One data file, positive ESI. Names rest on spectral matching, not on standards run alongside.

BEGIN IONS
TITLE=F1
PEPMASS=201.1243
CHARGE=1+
60.044 9 C2H6NO+
69.069 6 C5H9+
81.008 12 C3HN2O+
86.096 66 C5H12N+
123.045 13 C7H7O2+
128.107 11 C7H14NO+
141.957 18
153.102 33 C8H13N2O+
155.044 8
156.101 11 C8H14NO2+
173.128 34 C8H17N2O2+
183.074 5
183.113 30 C9H15N2O2+
201.123 100 precursor
END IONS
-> Ion formula C9H17N2O3+; adduct and structure open. Possibly formed in the source. (p = 1.00). tR 1.8 min.

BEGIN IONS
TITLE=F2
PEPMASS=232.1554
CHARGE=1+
57.033 2
60.080 19 C3H10N+
71.049 2 C4H7O+
85.028 73 C4H5O2+
86.094 2
101.059 1
137.023 1
144.098 1
173.081 33 C8H13O4+
190.108 1
232.154 100 precursor
END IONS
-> CAR 4:0, C11H22NO4, [M]+ (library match). Class: acylcarnitine. tR 1.8 min.

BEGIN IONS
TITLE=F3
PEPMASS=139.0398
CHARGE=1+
41.038 1
55.018 34 C3H3O+
74.999 2
83.012 100 C4H3O2+
83.057 1
111.043 22 C6H7O2+
END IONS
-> Ion formula C7H7O3+; adduct and structure open. (p = 0.99). tR 1.9 min.
Structure candidates for C7H8O4 [M+H-H2O]+, most likely first: 4,7-dioxohept-5-enoic acid, O=CC=CC(=O)CCC(=O)O 0.16 | Deoxypatulinic acid, O=C(O)CC1=COCCC1=O 0.04 | none of these 0.80

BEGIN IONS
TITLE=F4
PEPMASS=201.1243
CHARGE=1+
41.038 10 C3H5+
45.053 9
59.036 8
60.044 58 C2H6NO+
69.069 13 C5H9+
72.044 17 C3H6NO+
86.096 100 C5H12N+
97.969 11
110.095 15 C7H12N+
113.106 15 C6H13N2+
114.090 39 C6H12NO+
128.106 13 C7H14NO+
137.034 24
141.103 8 C7H13N2O+
END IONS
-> Ion formula C9H17N2O3+; adduct and structure open. Possibly formed in the source. (p = 0.97). tR 1.8 min.

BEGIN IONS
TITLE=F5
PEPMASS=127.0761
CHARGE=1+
41.038 100 C3H5+
43.017 31 C2H3O+
55.053 58 C4H7+
55.934 40
55.971 3
57.033 19 C3H5O+
57.934 10
65.037 13 C5H5+
66.046 10
71.012 22 C3H3O2+
94.042 12
END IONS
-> Ion formula C7H11O2+; adduct and structure open. (p = 0.99). tR 1.8 min.
Structure candidates for C7H10O2 [M+H]+, most likely first: 2,2-dimethyl-3H-pyran-4-one, CC1(C)CC(=O)C=CO1 0.26 | 2,3-dimethyl-2,3-dihydropyran-4-one, CC1OC=CC(=O)C1C 0.08 | 3-hydroxy-4,4-dimethylcyclopent-2-en-1-one, CC1(C)CC(=O)C=C1O 0.07 | 2-ethyl-2-methylfuran-3-one, CCC1(C)OC=CC1=O 0.06 | 3-hydroxy-5-methylcyclohex-2-en-1-one, CC1CC(=O)C=C(O)C1 0.04 | none of these 0.49

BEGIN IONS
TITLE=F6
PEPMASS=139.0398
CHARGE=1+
41.038 2
43.017 3
55.017 100 C3H3O+
55.054 5 C4H7+
56.965 8
66.046 2
83.013 26 C4H3O2+
END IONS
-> Ion formula C7H7O3+; adduct and structure open. (p = 1.00). tR 1.9 min.

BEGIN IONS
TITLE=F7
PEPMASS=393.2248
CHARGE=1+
72.080 5 C4H10N+
167.030 8 C3H7N2O6+
182.117 4 C10H16NO2+
184.062 5
196.098 12
230.140 4
231.171 8 C11H23N2O3+
249.085 10
281.039 4
309.181 100 C16H25N2O4+
339.192 13 C17H27N2O5+
357.202 89 C17H29N2O6+
375.213 54 C17H31N2O7+
393.223 77 precursor
END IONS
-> C17H33N2O8+; most likely C17H32N2O8 as [M+H]+. No structure assigned. (p = 0.90). tR 1.8 min.

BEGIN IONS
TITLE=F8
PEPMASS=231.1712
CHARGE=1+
44.049 3
55.017 2
55.053 12 C4H7+
72.080 100 C4H10N+
85.028 6 C4H5O2+
86.096 22 C5H12N+
95.049 1
132.102 3
137.026 1
138.964 2
150.962 3
175.039 3
212.947 2
229.030 1
END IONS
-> C11H23N2O3+; most likely C11H22N2O3 as [M+H]+. No structure assigned. (p = 0.99). tR 1.8 min.
Structure candidates for C11H22N2O3 [M+H]+, most likely first: Valylleucine, CC(C)CC(NC(=O)C(N)C(C)C)C(=O)O 0.08 | ValylIsoleucine, CCC(C)C(NC(=O)C(N)C(C)C)C(=O)O 0.05 | none of these 0.87

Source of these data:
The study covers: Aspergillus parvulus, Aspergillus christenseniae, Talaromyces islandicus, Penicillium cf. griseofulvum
Mass spectrometer: 6545 Q-TOF LC/MS
Data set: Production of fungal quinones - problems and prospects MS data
